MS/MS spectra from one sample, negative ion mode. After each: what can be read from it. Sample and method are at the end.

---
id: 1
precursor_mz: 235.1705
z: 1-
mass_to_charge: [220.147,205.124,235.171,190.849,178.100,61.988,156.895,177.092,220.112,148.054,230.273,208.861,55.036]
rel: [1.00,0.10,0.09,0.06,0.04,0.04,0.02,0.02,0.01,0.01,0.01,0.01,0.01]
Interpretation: Likely formula C15H24O2 ([M-H]-, ion C15H23O2-). Estimated probability 1.00. RT 22.2 min. CE 40.
Fragment ions: m/z 235.171 C15H23O2- (precursor); m/z 220.147 C14H20O2-•; m/z 205.124 C13H17O2-
Structure candidates for C15H24O2 [M-H]-, most likely first: 2,6-di-tert-butyl-4-methoxyphenol, COc1cc(C(C)(C)C)c(O)c(C(C)(C)C)c1 (0.31); 2,5-Di-tert-butyl-4-methoxyphenol, COc1cc(C(C)(C)C)c(O)cc1C(C)(C)C (0.16); other (0.53)

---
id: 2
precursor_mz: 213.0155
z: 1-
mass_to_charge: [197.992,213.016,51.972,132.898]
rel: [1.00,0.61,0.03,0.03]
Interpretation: Likely formula C7H6N2O6 ([M-H]-, ion C7H5N2O6-). Estimated probability 0.92. RT 22.2 min. CE 40.
Structure candidates for C7H6N2O6 [M-H]-, most likely first: COc1cc([N+](=O)[O-])c(O)cc1[N+](=O)[O-] (in silico) (0.07); 2-Methoxy-4,6-dinitrophenol, COc1cc([N+](=O)[O-])cc([N+](=O)[O-])c1O (0.07); 3,5-dinitroguaiacol, COc1c(O)cc([N+](=O)[O-])cc1[N+](=O)[O-] (0.04); other (0.82)

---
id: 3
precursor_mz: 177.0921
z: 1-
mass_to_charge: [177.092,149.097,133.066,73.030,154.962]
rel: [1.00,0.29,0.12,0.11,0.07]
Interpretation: Likely formula C11H14O2 ([M-H]-, ion C11H13O2-). Estimated probability 0.98. RT 22.1 min. CE 40.
Fragment ions: m/z 177.092 C11H13O2- (precursor); m/z 149.097 C10H13O-; m/z 133.066 C9H9O-; m/z 73.030 C3H5O2-
Structure candidates for C11H14O2 [M-H]-, most likely first: 4-tert-Butylbenzoic acid, CC(C)(C)c1ccc(C(=O)O)cc1 (0.12); 3-tert-Butyl-2-hydroxybenzaldehyde, CC(C)(C)c1cccc(C=O)c1O (0.03); other (0.85)

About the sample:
MS platform: Thermo Q Exactive HF-X Orbitrap
Method: negative ion data-dependent MS/MS
Run type: pooled QC
Run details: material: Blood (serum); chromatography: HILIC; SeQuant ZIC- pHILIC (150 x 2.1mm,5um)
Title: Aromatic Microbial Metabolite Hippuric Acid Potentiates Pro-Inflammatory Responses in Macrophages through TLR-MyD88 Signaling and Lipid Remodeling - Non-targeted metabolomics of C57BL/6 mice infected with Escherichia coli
